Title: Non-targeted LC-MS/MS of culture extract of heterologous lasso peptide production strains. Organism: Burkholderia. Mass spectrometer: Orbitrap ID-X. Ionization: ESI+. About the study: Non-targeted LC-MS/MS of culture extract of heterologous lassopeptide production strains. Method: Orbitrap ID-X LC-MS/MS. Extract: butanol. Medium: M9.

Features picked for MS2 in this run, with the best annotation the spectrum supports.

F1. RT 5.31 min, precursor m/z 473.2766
70.0650:100[C4H8N+] 84.0807:5[C5H10N+] 98.0600:22[C5H8NO+] 120.0808:38[C8H10N+] 126.0551:13[C6H8NO2+] 195.1131:4[C10H15N2O2+] 217.1343:52[C13H17N2O+] 245.1296:26 263.1388:6[C14H19N2O3+] 279.1713:21[C15H23N2O3+] 342.1825:3 360.1935:11 376.2250:16 473.2776:23[precursor]
Result: C25H37N4O5+; most likely C25H36N4O5 as [M+H]+. No structure assigned. Likely class: Polypeptides.
Structure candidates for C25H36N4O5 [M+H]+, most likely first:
CC(C)CC(NC(=O)C(Cc1ccccc1)NC(=O)C1CCCN1C(=O)C1CCCN1)C(=O)O (in silico): 0.16
CCC(C)C(NC(=O)C(Cc1ccccc1)NC(=O)C1CCCN1C(=O)C1CCCN1)C(=O)O (in silico): 0.07
not listed: 0.77

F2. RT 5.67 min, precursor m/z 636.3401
86.0964:4[C5H12N+] 116.0706:17[C5H10NO2+] 120.0808:14[C8H10N+] 136.0757:10[C8H10NO+] 233.1285:100[C13H17N2O2+] 233.1647:13[C14H21N2O+] 261.1234:68[C14H17N2O3+] 261.1584:6 279.1340:13[C14H19N2O4+] 351.2068:4 376.1866:46[C19H26N3O5+] 379.2014:4 493.2779:2 521.2725:3
Result: C34H46N5O7+; most likely C34H45N5O7 as [M+H]+. No structure assigned.
Structure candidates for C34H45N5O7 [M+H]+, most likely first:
CC(C)CC(NC(=O)C(N)Cc1ccccc1)C(=O)N1CCCC1C(=O)NC(Cc1ccc(O)cc1)C(=O)N1CCCC1C(=O)O (in silico): 0.06
CCC(C)C(NC(=O)C(N)Cc1ccccc1)C(=O)N1CCCC1C(=O)NC(Cc1ccc(O)cc1)C(=O)N1CCCC1C(=O)O (in silico): 0.05
not listed: 0.89

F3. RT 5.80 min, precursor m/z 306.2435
58.0652:35[C3H8N+] 91.0542:100[C7H7+] 162.0411:2 206.0675:2 214.1805:27[C12H24NO2+ loss of C7H8] 235.0600:1 306.2433:24[precursor]
Result: Composition C19H32NO2+; not identified further. Likely class: Benzene and substituted derivatives.

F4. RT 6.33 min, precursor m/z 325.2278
72.0809:6[C4H10N+] 84.0807:21[C5H10N+] 86.0964:100[C5H12N+] 91.0542:74[C7H7+ benzyl/tropylium] 211.2220:5 233.1661:22
Result: Denatonium, CC[N+](CC)(CC(=O)Nc1c(C)cccc1C)Cc1ccccc1; C21H29N2O, [M]+. No standard was run. Likely class: Carboxylic acids and derivatives.
Structure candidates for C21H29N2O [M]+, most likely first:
Denatonium, CC[N+](CC)(CC(=O)Nc1c(C)cccc1C)Cc1ccccc1: 0.90
not listed: 0.10

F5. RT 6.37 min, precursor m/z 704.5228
81.0711:11 83.0867:6 95.0869:14 97.1026:4 109.1029:6 121.1031:4 123.1188:3 135.1190:5 294.2853:4 313.2801:3 325.2805:2 563.3586:2 563.4065:3 563.5151:100[C33H72O4P+]
Result: Composition C38H75NO8P+; not identified further. Likely class: Glycerophospholipids.

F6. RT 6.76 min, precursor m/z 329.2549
60.0554:17 70.0649:75[C4H8N+] 72.0805:9[C4H10N+] 95.0853:7[C7H11+] 112.0868:29[C5H10N3+] 114.1023:10[C5H12N3+] 115.0864:24[C5H11N2O+] 116.0704:47[C5H10NO2+] 130.0975:10[C5H12N3O+] 158.0925:100[C6H12N3O2+ (piece *C(CCCN=C(N)N)C(=O)O)] 175.1192:44[C6H15N4O2+ (piece *NC(CCCN=C(N)N)C(=O)O)] 270.2073:13[C15H28NO3+ (piece *CCCC(NC(=O)CCCCCCCCC)C(=O)O)] 312.2290:7[C16H30N3O3+ loss of NH3] 329.2562:40[precursor]
Result: C10:0 N-Acyl Arginine, C16H32N4O3, [M+H]+, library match (level 2). SMILES CCCCCCCCCC(=O)NC(CCCN=C(N)N)C(=O)O

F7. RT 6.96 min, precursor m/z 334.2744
74.0601:2 81.0695:1 83.0489:1 91.0541:100[C7H7+] 98.0600:6[C5H8NO+] 99.0440:2 108.0816:1 125.0595:4[C7H9O2+] 150.0914:2 153.0545:2 180.1026:1 182.1178:2 242.2123:22[C14H28NO2+ loss of C7H8] 334.2754:24[precursor]
Result: C21H36NO2+; most likely C21H36NO2 as [M]+. No structure assigned.
Structure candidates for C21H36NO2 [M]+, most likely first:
C[N+](C)(CCCCCCCCCCCC(=O)O)Cc1ccccc1 (in silico): 0.23
not listed: 0.77

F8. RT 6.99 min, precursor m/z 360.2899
84.0811:3 91.0547:100[C7H7+] 95.0860:5[C7H11+] 98.0600:6[C5H8NO+] 117.8815:4 145.1017:4[C11H13+] 159.1178:8 209.1294:3 268.2300:33 307.1570:4 360.2935:37[precursor]
Result: Composition C23H38NO2+; not identified further.

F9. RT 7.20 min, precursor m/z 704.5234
81.0710:11 83.0867:6 95.0869:13 97.1026:4 109.1028:6 121.1030:4 123.1188:3 135.1190:5 294.2851:4 313.2804:2 325.2802:3 563.3588:3 563.4064:3 563.5148:100[C33H72O4P+]
Result: Composition C38H75NO8P+; not identified further. Likely class: Glycerophospholipids.

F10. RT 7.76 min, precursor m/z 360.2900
70.0649:18[C4H8N+] 81.1023:6 88.0755:6[C4H10NO+] 91.0541:100[C7H7+] 98.0596:8[C5H8NO+] 112.1342:5 185.0706:16 213.0655:13 268.2281:18[C16H30NO2+ loss of C7H8] 295.2835:10 360.2914:29[precursor]
Result: Composition C23H38NO2+; not identified further.

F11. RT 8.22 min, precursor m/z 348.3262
91.0543:100[C7H7+] 238.2535:1 240.2695:1 256.2640:29[C16H34NO+ loss of C7H8] 348.3267:37[precursor]
Result: C23H42NO+; most likely C23H42NO as [M]+. No structure assigned.
Structure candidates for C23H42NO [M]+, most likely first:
CCCCCCCCCCCCC(O)C[N+](C)(C)Cc1ccccc1 (in silico): 0.16
not listed: 0.84

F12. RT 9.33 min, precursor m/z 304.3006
58.0652:42[C3H8N+] 91.0543:100[C7H7+] 212.2381:26[C14H30N+ loss of C7H8] 304.3009:24[precursor]
Result: [M]+ of C21H38N: Benzododecinium, CCCCCCCCCCCC[N+](C)(C)Cc1ccccc1, or an isomer much like it. Likely class: Benzene and substituted derivatives.
Structure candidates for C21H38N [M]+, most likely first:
Benzododecinium, CCCCCCCCCCCC[N+](C)(C)Cc1ccccc1: 0.97
not listed: 0.03

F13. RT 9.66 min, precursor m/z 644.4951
87.0440:11[C4H7O2+] 89.0597:100[C4H9O2+] 101.0600:3 112.9268:2 133.0861:67[C6H13O3+] 175.0959:3 177.1122:12[C8H17O4+] 221.1392:4 280.8610:2 283.1770:4 327.2024:3 415.2580:5 459.2822:21 644.4963:3[precursor]
Result: C32H70NO11+; most likely C32H66O11 as [M+NH4]+. No structure assigned. Likely class: Organooxygen compounds.
Structure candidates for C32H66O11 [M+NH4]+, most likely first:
CCCCCCCCCCCCOCCOCCOCCOCCOCCOCCOCCOCCOCCOCCO: 0.37
CC(C)CC(C)CC(CC(C)C)OCCOCCOCCOCCOCCOCCOCCOCCOCCOCCO: 0.06
CCCCCCCCCCC(C)OCCOCCOCCOCCOCCOCCOCCOCCOCCOCCO (in silico): 0.04
not listed: 0.53

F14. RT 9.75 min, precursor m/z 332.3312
91.0542:100[C7H7+] 240.2686:38[C16H34N+ loss of C7H8] 332.3309:49[precursor]
Result: [M]+ of C23H42N: Benzyl-dimethyl-tetradecylammonium, CCCCCCCCCCCCCC[N+](C)(C)Cc1ccccc1, or an isomer much like it. Likely class: Benzene and substituted derivatives.
Structure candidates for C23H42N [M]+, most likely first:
Benzyl-dimethyl-tetradecylammonium, CCCCCCCCCCCCCC[N+](C)(C)Cc1ccccc1: 0.97
not listed: 0.03

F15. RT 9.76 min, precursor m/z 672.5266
87.0439:8[C4H7O2+] 89.0596:100[C4H9O2+] 133.0860:68[C6H13O3+] 142.0267:18[C6H6O4+•] 177.1122:20[C8H17O4+] 197.1902:11[C13H25O+] 221.1386:4[C10H21O5+] 329.7973:3 459.2820:27 636.4633:4 654.4785:19
Result: C34H74NO11+; most likely C34H70O11 as [M+NH4]+. No structure assigned. Likely class: Organooxygen compounds.
Structure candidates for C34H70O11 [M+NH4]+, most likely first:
CCCCCCCCCCCCCCOCCOCCOCCOCCOCCOCCOCCOCCOCCOCCO: 0.28
CCCCCCCCCCCCC(C)OCCOCCOCCOCCOCCOCCOCCOCCOCCOCCO (in silico): 0.05
not listed: 0.67

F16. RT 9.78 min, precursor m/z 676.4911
81.0695:11[C6H9+] 83.0851:6[C6H11+] 89.0592:12 95.0851:15[C7H11+] 97.1009:3 109.1007:7[C8H13+] 121.1007:4 123.1169:4[C9H15+] 130.0024:9 133.0853:6 135.1166:6[C10H15+] 148.0132:3 294.2805:4 535.4711:100[C34H63O4+]
Result: phosphatidylethanolamine; PE 31:1; C36H70NO8P; [M+H]+.

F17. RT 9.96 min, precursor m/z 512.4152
71.0853:2 79.9340:2 87.0438:3 89.0593:100[C4H9O2+] 133.0854:60[C6H13O3+] 159.2048:2 177.1117:13[C8H17O4+] 195.1219:2 221.1367:2 239.1480:7[C10H23O6+] 283.1758:11[C12H27O7+] 327.1566:2 327.2011:49[C14H31O8+] 512.4177:2[precursor]
Result: C26H58NO8+; most likely C26H54O8 as [M+NH4]+. No structure assigned. Likely class: Organooxygen compounds.
Structure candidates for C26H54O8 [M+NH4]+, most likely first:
Dodecylheptaglycol, CCCCCCCCCCCCOCCOCCOCCOCCOCCOCCOCCO: 0.30
CCCCCCCCCCC(C)OCCOCCOCCOCCOCCOCCOCCO (in silico): 0.05
not listed: 0.65

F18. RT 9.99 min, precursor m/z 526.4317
87.0436:3 89.0593:100 98.0596:7 128.1062:3 133.0855:63 154.0858:6[C8H12NO2+] 177.1119:12 221.1376:3 239.1490:5[C10H23O6+] 283.1752:6[C12H27O7+] 327.2013:52[C14H31O8+] 392.1995:2 430.2601:4 466.2355:4
Result: C27H60NO8+; most likely C27H56O8 as [M+NH4]+. No structure assigned. Likely class: Organooxygen compounds.
Structure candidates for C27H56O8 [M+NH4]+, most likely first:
CCCCCCCCCCCCCOCCOCCOCCOCCOCCOCCOCCO: 0.19
CCCCCCCCCCCC(C)OCCOCCOCCOCCOCCOCCOCCO (in silico): 0.10
not listed: 0.71

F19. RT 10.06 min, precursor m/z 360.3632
91.0541:100[C7H7+] 268.3007:44[C18H38N+ loss of C7H8] 360.3636:66[precursor]
Result: [M]+ of C25H46N: Cetalkonium, CCCCCCCCCCCCCCCC[N+](C)(C)Cc1ccccc1, or an isomer much like it. Likely class: Benzene and substituted derivatives.
Structure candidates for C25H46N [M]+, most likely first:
Cetalkonium, CCCCCCCCCCCCCCCC[N+](C)(C)Cc1ccccc1: 0.97
not listed: 0.03

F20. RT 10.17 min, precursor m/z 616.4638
85.1011:10[C6H13+] 87.0439:9[C4H7O2+] 89.0595:100[C4H9O2+] 117.0910:5[C6H13O2+] 133.0860:50[C6H13O3+] 134.0896:2 177.1125:13[C8H17O4+] 221.1389:4[C10H21O5+] 229.2170:2[C14H29O2+] 273.2444:2 415.2544:3[C18H39O10+] 459.2825:7 599.4381:3[C30H63O11+ loss of NH3] 616.4714:2
Result: Level 3: related to the [M+NH4]+ ion of Polidocanol, CCCCCCCCCCCCOCCOCCOCCOCCOCCOCCOCCOCCOCCO, with +O (+15.9949 Da). 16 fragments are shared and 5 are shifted. Likely C30H62O11, observed as [M+NH4]+. Likely change: an extra oxygen (hydroxylated or oxidized form). The link is tentative.

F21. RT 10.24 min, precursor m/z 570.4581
89.0594:100[C4H9O2+] 98.0597:5 133.0855:61[C6H13O3+] 154.0859:5[C8H12NO2+] 177.1120:13[C8H17O4+] 327.2010:4[C14H31O8+] 371.2277:41[C16H35O9+] 414.2588:7 436.2444:23 437.2491:9 438.2527:21 496.2654:8 498.2728:5 510.3115:24
Result: C29H64NO9+; most likely C29H60O9 as [M+NH4]+. No structure assigned. Likely class: Organooxygen compounds.
Structure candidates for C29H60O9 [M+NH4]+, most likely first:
CCCCCCCCCCCC(C)OCCOCCOCCOCCOCCOCCOCCOCCO: 0.26
CCCCCCCCCCCCCOCCOCCOCCOCCOCCOCCOCCOCCO: 0.14
CCCCCCCCCCC(CC)OCCOCCOCCOCCOCCOCCOCCOCCO (in silico): 0.04
CCCCCCC(CCCCCC)OCCOCCOCCOCCOCCOCCOCCOCCO (in silico): 0.03
not listed: 0.53

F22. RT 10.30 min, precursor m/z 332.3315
91.0541:100[C7H7+] 240.2409:1 240.2694:30[C16H34N+ loss of C7H8] 332.3327:34[precursor]
Result: [M]+ of C23H42N: Benzyl-dimethyl-tetradecylammonium, CCCCCCCCCCCCCC[N+](C)(C)Cc1ccccc1, or an isomer much like it. Likely class: Benzene and substituted derivatives.
Structure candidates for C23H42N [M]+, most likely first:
Benzyl-dimethyl-tetradecylammonium, CCCCCCCCCCCCCC[N+](C)(C)Cc1ccccc1: 0.49
not listed: 0.51

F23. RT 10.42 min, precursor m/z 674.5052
87.0439:11[C4H7O2+] 89.0595:100[C4H9O2+] 131.0701:3 133.0858:64[C6H13O3+] 175.0965:2 177.1122:14[C8H17O4+] 221.1383:4 265.1650:2 283.1753:2 309.1916:2 415.2538:2 459.2793:3 503.3057:22[C22H47O12+] 674.5027:2[precursor]
Result: C33H72NO12+; most likely C33H68O12 as [M+NH4]+. No structure assigned. Likely class: Organooxygen compounds.
Structure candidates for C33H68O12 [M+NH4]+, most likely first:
CCCCCCCCCCCOCCOCCOCCOCCOCCOCCOCCOCCOCCOCCOCCO: 0.26
CCCCCCCCCC(C)OCCOCCOCCOCCOCCOCCOCCOCCOCCOCCOCCO (in silico): 0.04
not listed: 0.70

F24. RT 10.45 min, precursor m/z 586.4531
87.0439:6[C4H7O2+] 89.0595:100[C4H9O2+] 131.0702:2 133.0858:63[C6H13O3+] 175.0964:1 177.1121:13[C8H17O4+] 195.1224:1 221.1385:4 239.1490:2 283.1754:3 327.2010:3 371.2278:4[C16H35O9+] 415.2536:30[C18H39O10+] 586.4520:2[precursor]
Result: C29H64NO10+; most likely C29H60O10 as [M+NH4]+. No structure assigned. Likely class: Organooxygen compounds.
Structure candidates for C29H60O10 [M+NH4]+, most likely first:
CCCCCCCCCCCOCCOCCOCCOCCOCCOCCOCCOCCOCCO: 0.17
CCCCCCCCCC(C)OCCOCCOCCOCCOCCOCCOCCOCCOCCO (in silico): 0.05
not listed: 0.78

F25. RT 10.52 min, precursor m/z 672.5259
87.0436:9[C4H7O2+] 89.0592:100[C4H9O2+] 131.0695:3 133.0854:63[C6H13O3+] 142.0259:4 177.1117:13[C8H17O4+] 197.1888:4 221.1378:4 283.1764:2 327.2013:2 371.2277:2 415.2528:3 459.2795:25[C20H43O11+] 654.4764:5
Result: C34H74NO11+; most likely C34H70O11 as [M+NH4]+. No structure assigned. Likely class: Organooxygen compounds.
Structure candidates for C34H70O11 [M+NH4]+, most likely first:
CCCCCCCCCCCCCCOCCOCCOCCOCCOCCOCCOCCOCCOCCOCCO: 0.28
CCCCCCCCCCCCC(C)OCCOCCOCCOCCOCCOCCOCCOCCOCCOCCO (in silico): 0.05
not listed: 0.67

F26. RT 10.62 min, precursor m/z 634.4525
85.1010:11[C6H13+ (piece *CCCCCC)] 87.0439:22[C4H7O2+] 89.0595:100[C4H9O2+ (piece *CCOCCO)] 121.0646:21[C8H9O+] 131.0700:7[C6H11O3+] 133.0858:66[C6H13O3+ (piece *CCOCCOCCO)] 147.0804:11[C10H11O+] 165.0909:15[C10H13O2+] 177.1121:14[C8H17O4+ (piece *CCOCCOCCOCCO)] 247.2057:32[C17H27O+ (piece *CCOc1ccc(CCCCCCCCC)cc1)] 291.2322:53[C19H31O2+ (piece *CCOCCOc1ccc(CCCCCCCCC)cc1)] 335.2579:9[C21H35O3+ (piece *CCOCCOCCOc1ccc(CCCCCCCCC)cc1)] 617.4248:11[C33H61O10+ loss of NH3] 634.4507:8[precursor]
Result: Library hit: Nonoxynol-9; C33H60O10; [M+NH4]+; CCCCCCCCCc1ccc(OCCOCCOCCOCCOCCOCCOCCOCCOCCO)cc1. Belongs to Benzenoids / Phenol ethers.

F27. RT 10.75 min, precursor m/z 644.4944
87.0440:9[C4H7O2+] 89.0597:100[C4H9O2+] 131.0704:3 133.0860:67[C6H13O3+] 175.0966:2 177.1124:14[C8H17O4+] 221.1389:3 239.1495:1 283.1763:2 327.2021:2 371.2283:2 415.2554:3 459.2805:30[C20H43O11+] 644.4945:4[precursor]
Result: C32H70NO11+; most likely C32H66O11 as [M+NH4]+. No structure assigned. Likely class: Organooxygen compounds.
Structure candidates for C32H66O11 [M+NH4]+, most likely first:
CCCCCCCCCCCCOCCOCCOCCOCCOCCOCCOCCOCCOCCOCCO: 0.37
CC(C)CC(C)CC(CC(C)C)OCCOCCOCCOCCOCCOCCOCCOCCOCCOCCO: 0.06
CCCCCCCCCCC(C)OCCOCCOCCOCCOCCOCCOCCOCCOCCOCCO (in silico): 0.04
not listed: 0.53

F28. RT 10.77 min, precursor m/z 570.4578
85.1011:2 87.0440:6[C4H7O2+] 89.0596:100[C4H9O2+] 103.0389:5[C4H7O3+] 131.0702:2 133.0859:61[C6H13O3+] 177.1123:14[C8H17O4+] 221.1385:3 239.1493:2 283.1756:4[C12H27O7+] 327.2016:3 371.2281:36[C16H35O9+] 385.2082:2 553.4313:2
Result: C29H64NO9+; most likely C29H60O9 as [M+NH4]+. No structure assigned. Likely class: Organooxygen compounds.
Structure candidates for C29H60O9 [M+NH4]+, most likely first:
CCCCCCCCCCCC(C)OCCOCCOCCOCCOCCOCCOCCOCCO: 0.26
CCCCCCCCCCCCCOCCOCCOCCOCCOCCOCCOCCOCCO: 0.14
CCCCCCCCCCC(CC)OCCOCCOCCOCCOCCOCCOCCOCCO (in silico): 0.04
CCCCCCC(CCCCCC)OCCOCCOCCOCCOCCOCCOCCOCCO (in silico): 0.03
not listed: 0.53

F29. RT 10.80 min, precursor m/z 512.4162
87.0440:3 89.0596:100[C4H9O2+] 107.0702:1 130.0862:1 131.0703:1 133.0859:69[C6H13O3+] 177.1122:12[C8H17O4+] 195.1226:2 221.1386:3 239.1491:5[C10H23O6+] 283.1754:5[C12H27O7+] 327.2011:57[C14H31O8+]
Result: C26H58NO8+; most likely C26H54O8 as [M+NH4]+. No structure assigned. Likely class: Organooxygen compounds.
Structure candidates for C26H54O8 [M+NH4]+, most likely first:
Dodecylheptaglycol, CCCCCCCCCCCCOCCOCCOCCOCCOCCOCCOCCO: 0.30
CCCCCCCCCCC(C)OCCOCCOCCOCCOCCOCCOCCO (in silico): 0.05
not listed: 0.65

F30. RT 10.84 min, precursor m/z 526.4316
71.0853:13[C5H11+] 85.1009:8[C6H13+] 87.0438:6[C4H7O2+] 89.0595:100 103.0387:7[C4H7O3+] 117.0907:2 131.0701:2 133.0858:66 177.1122:13 221.1386:4 239.1492:4[C10H23O6+] 283.1760:4[C12H27O7+] 327.2020:39[C14H31O8+] 509.4051:5[C27H57O8+ loss of NH3]
Result: C27H60NO8+; most likely C27H56O8 as [M+NH4]+. No structure assigned. Likely class: Organooxygen compounds.
Structure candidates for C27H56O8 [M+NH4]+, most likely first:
CCCCCCCCCCCCCOCCOCCOCCOCCOCCOCCOCCO: 0.19
CCCCCCCCCCCC(C)OCCOCCOCCOCCOCCOCCOCCO (in silico): 0.10
not listed: 0.71

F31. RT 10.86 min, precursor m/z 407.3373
71.0853:2[C5H11+] 85.1008:1[C6H13+] 87.0437:1 89.0594:100 133.0856:46 149.0231:1 151.0962:5[C6H15O4+] 177.1120:6 195.1225:4[C8H19O5+] 239.1490:21[C10H23O6+]
Result: Level 2: Laureth-5 | C22H46O6 | [M+H]+ | CCCCCCCCCCCCOCCOCCOCCOCCOCCO Chain isomers are possible.

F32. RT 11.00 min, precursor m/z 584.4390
87.0440:12[C4H7O2+] 89.0597:100[C4H9O2+] 103.0390:26[C4H7O3+] 131.0703:5[C6H11O3+] 133.0860:65[C6H13O3+] 147.0652:2 175.0965:3 177.1122:14[C8H17O4+] 221.1385:4 239.1488:2 283.1756:4[C12H27O7+] 327.2012:4 371.2275:37[C16H35O9+] 385.2071:8[C16H33O10+]
Result: C29H62NO10+; most likely C29H58O10 as [M+NH4]+. No structure assigned.
Structure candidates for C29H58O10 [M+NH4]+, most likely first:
CCCCCCCCCCCCC(=O)OCCOCCOCCOCCOCCOCCOCCOCCO (in silico): 0.11
not listed: 0.89

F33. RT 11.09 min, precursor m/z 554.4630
87.0438:4[C4H7O2+] 89.0594:100 90.0629:2 131.0697:1 133.0857:73 134.0896:1 177.1120:14 195.1219:1 221.1380:4 239.1490:5[C10H23O6+] 283.1753:6[C12H27O7+] 291.1589:2 327.2010:90[C14H31O8+] 554.4618:16[precursor]
Result: C29H64NO8+; most likely C29H60O8 as [M+NH4]+. No structure assigned.
Structure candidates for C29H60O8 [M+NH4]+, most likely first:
CCCCCCCCCCCCCCCOCCOCCOCCOCCOCCOCCOCCO: 0.24
CCCCCCCCCCCCCC(C)OCCOCCOCCOCCOCCOCCOCCO (in silico): 0.06
not listed: 0.70
